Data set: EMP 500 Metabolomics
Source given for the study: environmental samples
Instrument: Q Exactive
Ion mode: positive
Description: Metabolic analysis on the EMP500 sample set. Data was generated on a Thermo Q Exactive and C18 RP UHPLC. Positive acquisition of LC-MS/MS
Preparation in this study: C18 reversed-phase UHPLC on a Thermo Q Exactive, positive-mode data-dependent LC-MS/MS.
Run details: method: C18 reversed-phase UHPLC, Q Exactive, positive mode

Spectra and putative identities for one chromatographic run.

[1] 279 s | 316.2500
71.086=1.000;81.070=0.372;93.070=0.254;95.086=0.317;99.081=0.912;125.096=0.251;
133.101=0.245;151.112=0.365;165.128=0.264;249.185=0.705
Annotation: Ion C17H34NO4+, likely [M+NH4]+ of C17H30O4; structure open.
Peak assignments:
  71.086 C5H11+
  81.070 C6H9+
  93.070 C7H9+
  95.086 C7H11+
  99.081 C6H11O+
  125.096 C8H13O+
  133.101 C10H13+
  151.112 C10H15O+
  165.128 C11H17O+
  249.185 C16H25O2+ (CH9NO2 lost)

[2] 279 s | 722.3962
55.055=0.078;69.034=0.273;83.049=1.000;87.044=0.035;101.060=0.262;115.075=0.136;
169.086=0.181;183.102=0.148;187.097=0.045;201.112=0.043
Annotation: Ion C34H60NO15+, likely [M+NH4]+ of C34H56O15; structure open. Class: Carboxylic acids and derivatives.
Peak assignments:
  55.055 C4H7+
  69.034 C4H5O+
  83.049 C5H7O+
  101.060 C5H9O2+
  115.075 C6H11O2+
  169.086 C9H13O3+
  183.102 C10H15O3+
  187.097 C9H15O4+
  201.112 C10H17O4+

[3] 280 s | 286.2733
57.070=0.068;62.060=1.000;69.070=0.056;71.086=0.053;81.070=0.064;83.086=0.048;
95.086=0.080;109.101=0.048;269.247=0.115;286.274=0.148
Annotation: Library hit: Pentadecanoyl Ethanolamide; C17H35NO2; [M+H]+; CCCCCCCCCCCCCCC(=O)NCCO. Chain isomers are possible. (Organonitrogen compounds).
Peak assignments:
  57.070 C4H9+
  62.060 C2H8NO+
  69.070 C5H9+
  71.086 C5H11+
  81.070 C6H9+
  83.086 C6H11+
  95.086 C7H11+
  109.101 C8H13+
  269.247 C17H33O2+ (NH3 lost)
  286.274 C17H36NO2+ (precursor)

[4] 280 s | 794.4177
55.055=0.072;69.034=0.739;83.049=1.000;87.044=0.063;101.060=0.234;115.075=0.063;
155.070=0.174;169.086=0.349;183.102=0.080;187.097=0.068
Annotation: Ion C37H64NO17+, likely [M+NH4]+ of C37H60O17; structure open. Class: Carboxylic acids and derivatives.
Peak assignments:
  55.055 C4H7+
  69.034 C4H5O+
  83.049 C5H7O+
  87.044 C4H7O2+
  101.060 C5H9O2+
  115.075 C6H11O2+
  155.070 C8H11O3+
  169.086 C9H13O3+
  183.102 C10H15O3+
  187.097 C9H15O4+

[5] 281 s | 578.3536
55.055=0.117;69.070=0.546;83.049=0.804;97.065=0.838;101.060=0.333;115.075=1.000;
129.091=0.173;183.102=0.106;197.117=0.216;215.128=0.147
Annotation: Ion C28H52NO11+, likely [M+NH4]+ of C28H48O11; structure open. Class: Carboxylic acids and derivatives.
Peak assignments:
  55.055 C4H7+
  69.070 C5H9+
  83.049 C5H7O+
  97.065 C6H9O+
  101.060 C5H9O2+
  115.075 C6H11O2+
  129.091 C7H13O2+
  183.102 C10H15O3+
  197.117 C11H17O3+
  215.128 C11H19O4+

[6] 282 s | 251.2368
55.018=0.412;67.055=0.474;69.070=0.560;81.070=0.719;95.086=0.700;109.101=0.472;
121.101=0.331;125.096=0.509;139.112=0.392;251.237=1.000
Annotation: Ion formula C17H31O+; adduct and structure open.
Peak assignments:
  55.018 C3H3O+
  67.055 C5H7+
  69.070 C5H9+
  81.070 C6H9+
  95.086 C7H11+
  109.101 C8H13+
  121.101 C9H13+
  125.096 C8H13O+
  139.112 C9H15O+
  251.237 C17H31O+ (precursor)

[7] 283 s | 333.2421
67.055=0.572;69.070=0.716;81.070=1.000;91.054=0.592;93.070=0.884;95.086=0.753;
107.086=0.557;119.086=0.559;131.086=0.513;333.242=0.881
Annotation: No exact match. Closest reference: FA 20:4;O ([M+H-H2O]+ 303.2319), shifted by +30.0106 (+CH2O). That gives C21H33O3+. The scaffold is a hypothesis.
Peak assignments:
  67.055 C5H7+
  69.070 C5H9+
  81.070 C6H9+
  91.054 C7H7+
  93.070 C7H9+
  95.086 C7H11+
  107.086 C8H11+
  119.086 C9H11+
  131.086 C10H11+
  333.242 C21H33O3+ (precursor)

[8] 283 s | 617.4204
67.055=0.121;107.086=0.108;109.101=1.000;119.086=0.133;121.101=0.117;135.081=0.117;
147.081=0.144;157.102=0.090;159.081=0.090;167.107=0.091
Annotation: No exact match. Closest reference: Fucoxanthin, CC(=O)OC1CC(C)(C)C(=C=CC(C)=CC=CC(C)=CC=CC=C(C)C=CC=C(C)C(=O)CC23OC2(C)CC(O)CC3(C)C)C(C)(O)C1 ([M+H]+ 659.4306), shifted by -42.0106 (-C2H2O). So [M+H]+ of C40H56O5. Reads as an acetyl group removed. The scaffold is a hypothesis.
Peak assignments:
  67.055 C5H7+
  107.086 C8H11+
  109.101 C8H13+
  119.086 C9H11+
  121.101 C9H13+
  135.081 C9H11O+
  147.081 C10H11O+
  157.102 C12H13+
  159.081 C11H11O+

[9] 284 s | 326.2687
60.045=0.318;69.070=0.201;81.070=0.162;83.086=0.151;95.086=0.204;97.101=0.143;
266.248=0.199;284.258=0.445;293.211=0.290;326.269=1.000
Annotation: Ion formula C19H36NO3+; adduct and structure open.
Peak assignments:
  60.045 C2H6NO+
  69.070 C5H9+
  81.070 C6H9+
  83.086 C6H11+
  95.086 C7H11+
  97.101 C7H13+
  266.248 C17H32NO+ (C2H4O2 lost)
  284.258 C17H34NO2+ (C2H2O lost)
  326.269 C19H36NO3+ (precursor)

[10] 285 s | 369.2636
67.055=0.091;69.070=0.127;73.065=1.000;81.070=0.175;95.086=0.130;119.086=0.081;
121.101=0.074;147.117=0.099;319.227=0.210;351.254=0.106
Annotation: Ion formula C21H37O5+; adduct and structure open.
Peak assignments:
  67.055 C5H7+
  69.070 C5H9+
  73.065 C4H9O+
  81.070 C6H9+
  95.086 C7H11+
  119.086 C9H11+
  121.101 C9H13+
  147.117 C11H15+
  319.227 C20H31O3+ (CH6O2 lost)
  351.254 C21H35O4+ (H2O lost)

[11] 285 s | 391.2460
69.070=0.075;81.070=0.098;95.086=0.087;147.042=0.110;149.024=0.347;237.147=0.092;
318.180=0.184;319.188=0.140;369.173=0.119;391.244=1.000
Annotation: Ion C21H36NaO5+, likely [M+Na]+ of C21H36O5; structure open.
Peak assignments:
  69.070 C5H9+
  81.070 C6H9+
  95.086 C7H11+
  147.042 C7H8NaO2+
  149.024 C8H5O3+
  237.147 C12H22NaO3+
  318.180 C17H27NaO4+•
  319.188 C17H28NaO4+ (C4H8O lost)
  391.244 C21H36NaO5+ (precursor)

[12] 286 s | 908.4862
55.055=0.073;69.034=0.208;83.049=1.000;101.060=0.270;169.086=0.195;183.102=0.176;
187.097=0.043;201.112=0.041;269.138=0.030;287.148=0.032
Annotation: Unknown.

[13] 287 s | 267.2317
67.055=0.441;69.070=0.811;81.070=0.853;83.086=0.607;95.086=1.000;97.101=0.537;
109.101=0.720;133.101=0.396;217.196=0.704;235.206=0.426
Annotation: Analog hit: FA 18:1;O methyl ester | [M+H-H2O]+ | delta -28.0313 | -C2H4. That gives C17H31O2+.
Peak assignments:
  67.055 C5H7+
  69.070 C5H9+
  81.070 C6H9+
  83.086 C6H11+
  95.086 C7H11+
  97.101 C7H13+
  109.101 C8H13+
  133.101 C10H13+
  217.196 C16H25+ (CH6O2 lost)
  235.206 C16H27O+ (CH4O lost)

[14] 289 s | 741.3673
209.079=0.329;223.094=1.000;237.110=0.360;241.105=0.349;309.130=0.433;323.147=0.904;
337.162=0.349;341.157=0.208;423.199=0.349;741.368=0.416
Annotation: Unassigned.

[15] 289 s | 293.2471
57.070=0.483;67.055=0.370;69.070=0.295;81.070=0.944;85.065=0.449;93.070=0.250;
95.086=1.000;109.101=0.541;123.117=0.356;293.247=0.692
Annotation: Ion formula C19H33O2+; adduct and structure open. Class: Fatty Acyls.
Peak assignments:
  57.070 C4H9+
  67.055 C5H7+
  69.070 C5H9+
  81.070 C6H9+
  85.065 C5H9O+
  93.070 C7H9+
  95.086 C7H11+
  109.101 C8H13+
  123.117 C9H15+
  293.247 C19H33O2+ (precursor)

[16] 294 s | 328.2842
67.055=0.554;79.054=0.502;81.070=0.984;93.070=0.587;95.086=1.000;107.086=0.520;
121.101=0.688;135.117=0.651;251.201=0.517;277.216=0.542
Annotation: Ion formula C19H38NO3+; adduct and structure open.
Peak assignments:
  67.055 C5H7+
  79.054 C6H7+
  81.070 C6H9+
  93.070 C7H9+
  95.086 C7H11+
  107.086 C8H11+
  121.101 C9H13+
  135.117 C10H15+
  251.201 C16H27O2+ (C3H11NO lost)

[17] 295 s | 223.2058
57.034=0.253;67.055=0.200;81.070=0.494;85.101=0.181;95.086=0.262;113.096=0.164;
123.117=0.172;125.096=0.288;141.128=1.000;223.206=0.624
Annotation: Ion formula C15H27O+; adduct and structure open.
Peak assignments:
  57.034 C3H5O+
  67.055 C5H7+
  81.070 C6H9+
  85.101 C6H13+
  95.086 C7H11+
  113.096 C7H13O+
  123.117 C9H15+
  125.096 C8H13O+ (C7H14 lost)
  141.128 C9H17O+ (C6H10 lost)
  223.206 C15H27O+ (precursor)

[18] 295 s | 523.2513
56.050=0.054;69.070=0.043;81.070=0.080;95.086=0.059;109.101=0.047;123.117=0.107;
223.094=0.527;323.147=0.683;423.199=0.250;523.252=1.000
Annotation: Ion C25H40NaO10+, likely [M+Na]+ of C25H40O10; structure open.
Chance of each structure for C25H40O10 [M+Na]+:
  CCC1CC(=O)OC(CC)CC(=O)OC(CC)CC(=O)OC(CC)CC(=O)OC(CC)CC(=O)O1, p=0.14
  CC1OC(=O)C(C)C(C)OC(=O)C(C)C(C)OC(=O)C(C)C(C)OC(=O)C(C)C(C)OC(=O)C1C (in silico), p=0.05
  CCCC1OC(=O)C(CCC)OC(=O)C(CCC)OC(=O)C(CCC)OC(=O)C(CCC)OC1=O (in silico), p=0.03
  not listed, p=0.78
Peak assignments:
  69.070 C5H9+
  81.070 C6H9+
  95.086 C7H11+
  109.101 C8H13+
  123.117 C9H15+
  223.094 C10H16NaO4+
  323.147 C15H24NaO6+
  523.252 C25H40NaO10+ (precursor)

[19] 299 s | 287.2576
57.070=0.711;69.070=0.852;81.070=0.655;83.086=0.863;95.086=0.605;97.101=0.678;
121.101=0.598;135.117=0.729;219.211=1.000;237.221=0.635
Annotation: Ion C17H35O3+, likely [M+H]+ of C17H34O3; structure open. Class: Fatty Acyls.
Chance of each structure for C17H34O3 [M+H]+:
  methyl 10-hydroxyhexadecanoate, CCCCCCC(O)CCCCCCCCC(=O)OC, p=0.05
  methyl 9-hydroxyhexadecanoate, CCCCCCCC(O)CCCCCCCC(=O)OC, p=0.05
  Methyl 16-hydroxyhexadecanoate, COC(=O)CCCCCCCCCCCCCCCO, p=0.04
  methyl 8-hydroxyhexadecanoate, CCCCCCCCC(O)CCCCCCC(=O)OC, p=0.03
  methyl 7-hydroxyhexadecanoate, CCCCCCCCCC(O)CCCCCC(=O)OC, p=0.03
  not listed, p=0.80
Peak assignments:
  57.070 C4H9+
  69.070 C5H9+
  81.070 C6H9+
  83.086 C6H11+
  95.086 C7H11+
  97.101 C7H13+
  121.101 C9H13+
  135.117 C10H15+
  219.211 C16H27+ (CH8O3 lost)
  237.221 C16H29O+ (CH6O2 lost)

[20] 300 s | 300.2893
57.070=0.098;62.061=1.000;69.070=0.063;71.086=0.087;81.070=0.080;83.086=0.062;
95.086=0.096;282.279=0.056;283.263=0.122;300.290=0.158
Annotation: Level 2: Palmitoylethanolamide | C18H37NO2 | [M+H]+ | CCCCCCCCCCCCCCCC(=O)NCCO Branching and double-bond position are not determined by this spectrum. Class: Organic acids and derivatives / Carboximidic acids and derivatives.
Peak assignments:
  57.070 C4H9+
  62.061 C2H8NO+
  69.070 C5H9+
  71.086 C5H11+
  81.070 C6H9+
  83.086 C6H11+
  95.086 C7H11+
  282.279 C18H36NO+ (H2O lost)
  283.263 C18H35O2+ (NH3 lost)
  300.290 C18H38NO2+ (precursor)

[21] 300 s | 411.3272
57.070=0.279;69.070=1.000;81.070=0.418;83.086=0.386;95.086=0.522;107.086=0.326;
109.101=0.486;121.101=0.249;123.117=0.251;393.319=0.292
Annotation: No confident match or formula.

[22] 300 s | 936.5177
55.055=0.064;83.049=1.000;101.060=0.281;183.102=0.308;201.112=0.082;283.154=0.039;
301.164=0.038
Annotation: Not annotated.

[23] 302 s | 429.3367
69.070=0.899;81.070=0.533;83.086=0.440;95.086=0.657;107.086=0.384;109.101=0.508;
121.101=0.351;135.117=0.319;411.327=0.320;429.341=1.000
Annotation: Putatively Ergosterol peroxide (C28H44O3, [M+H]+): CC(C)C(C)C=CC(C)C1CCC2C1(C)CCC1C23C=CC2(CC(O)CCC12C)OO3. Belongs to Steroids and steroid derivatives.
Peak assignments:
  69.070 C5H9+
  81.070 C6H9+
  83.086 C6H11+
  95.086 C7H11+
  107.086 C8H11+
  109.101 C8H13+
  121.101 C9H13+
  135.117 C10H15+
  411.327 C28H43O2+ (H2O lost)
  429.341 C28H45O3+ (precursor)

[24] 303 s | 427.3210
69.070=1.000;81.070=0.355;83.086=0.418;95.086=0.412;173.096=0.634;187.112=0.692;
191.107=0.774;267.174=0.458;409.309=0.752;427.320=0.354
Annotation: Level 3: related to the [M+H]+ ion of Ergosterol peroxide, CC(C)C(C)C=CC(C)C1CCC2C1(C)CCC1C23C=CC2(CC(O)CCC12C)OO3, with -H2 (-2.0157 Da). So [M+H]+ of C28H42O3. The formula is firmer than the structure.
Peak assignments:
  69.070 C5H9+
  81.070 C6H9+
  83.086 C6H11+
  95.086 C7H11+
  173.096 C12H13O+
  187.112 C13H15O+
  191.107 C12H15O2+
  267.174 C19H23O+
  409.309 C28H41O2+ (H2O lost)
  427.320 C28H43O3+ (precursor)

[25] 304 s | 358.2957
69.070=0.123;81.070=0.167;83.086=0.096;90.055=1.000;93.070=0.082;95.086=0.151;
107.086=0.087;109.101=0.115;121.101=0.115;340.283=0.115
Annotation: Level 3: related to the [M+H]+ ion of Ala-C16:0, CCCCCCCCCCCCCCCC(=O)NC(C)C(=O)O, with +CH2O (+30.0106 Da). That gives C20H39NO4 ([M+H]+). The formula is firmer than the structure.
Peak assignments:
  69.070 C5H9+
  81.070 C6H9+
  83.086 C6H11+
  90.055 C3H8NO2+
  93.070 C7H9+
  95.086 C7H11+
  107.086 C8H11+
  109.101 C8H13+
  121.101 C9H13+

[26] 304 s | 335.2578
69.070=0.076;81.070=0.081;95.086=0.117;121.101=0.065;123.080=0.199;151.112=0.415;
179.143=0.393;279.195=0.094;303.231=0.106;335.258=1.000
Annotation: Level 3: related to FA 18:4, with +C3H6O (+58.0419 Da). That gives C21H34O3 ([M+H]+). Treat the relationship as a lead only.
Peak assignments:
  69.070 C5H9+
  81.070 C6H9+
  95.086 C7H11+
  121.101 C9H13+
  123.080 C8H11O+
  151.112 C10H15O+
  179.143 C12H19O+
  279.195 C17H27O3+ (C4H8 lost)
  335.258 C21H35O3+ (precursor)

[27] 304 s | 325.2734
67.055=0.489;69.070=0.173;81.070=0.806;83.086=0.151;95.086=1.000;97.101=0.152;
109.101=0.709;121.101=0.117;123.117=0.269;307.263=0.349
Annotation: Ion formula C20H37O3+; adduct and structure open.
Peak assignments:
  67.055 C5H7+
  69.070 C5H9+
  81.070 C6H9+
  83.086 C6H11+
  95.086 C7H11+
  97.101 C7H13+
  109.101 C8H13+
  121.101 C9H13+
  123.117 C9H15+
  307.263 C20H35O2+ (H2O lost)

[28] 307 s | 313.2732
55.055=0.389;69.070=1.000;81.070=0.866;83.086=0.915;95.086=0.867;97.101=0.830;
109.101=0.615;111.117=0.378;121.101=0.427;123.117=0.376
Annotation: Ion formula C19H37O3+; adduct and structure open. Class: Fatty Acyls.
Peak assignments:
  55.055 C4H7+
  69.070 C5H9+
  81.070 C6H9+
  83.086 C6H11+
  95.086 C7H11+
  97.101 C7H13+
  109.101 C8H13+
  111.117 C8H15+
  121.101 C9H13+
  123.117 C9H15+

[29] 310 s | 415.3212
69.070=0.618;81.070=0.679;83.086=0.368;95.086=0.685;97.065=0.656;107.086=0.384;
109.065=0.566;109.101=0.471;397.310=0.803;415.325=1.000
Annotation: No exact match. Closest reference: cholestan-6-oxo-3,5-diol (LMST01010126), CC(C)CCCC(C)C1CCC2C3CC(=O)C4(O)CC(O)CCC4(C)C3CCC12C ([M+H-H2O]+ 401.3414), shifted by +13.9793 (+O -H2). That gives C27H43O3+. The scaffold is a hypothesis.
Peak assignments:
  69.070 C5H9+
  81.070 C6H9+
  83.086 C6H11+
  95.086 C7H11+
  97.065 C6H9O+
  107.086 C8H11+
  109.065 C7H9O+
  109.101 C8H13+
  397.310 C27H41O2+ (H2O lost)
  415.325 C27H43O3+ (precursor)

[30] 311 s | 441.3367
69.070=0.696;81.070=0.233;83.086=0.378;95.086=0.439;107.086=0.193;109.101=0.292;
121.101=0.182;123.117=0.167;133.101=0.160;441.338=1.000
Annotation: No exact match. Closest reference: enoxolone, CC1(C(=O)O)CCC2(C)CCC3(C)C(=CC(=O)C4C5(C)CCC(O)C(C)(C)C5CCC43C)C2C1 ([M+H-H2O]+ 453.3363), shifted by -12.0000 (-C). Ion formula C29H45O3+. The formula is firmer than the structure.
Peak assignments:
  69.070 C5H9+
  81.070 C6H9+
  83.086 C6H11+
  95.086 C7H11+
  107.086 C8H11+
  109.101 C8H13+
  121.101 C9H13+
  123.117 C9H15+
  133.101 C10H13+
  441.338 C29H45O3+ (precursor)
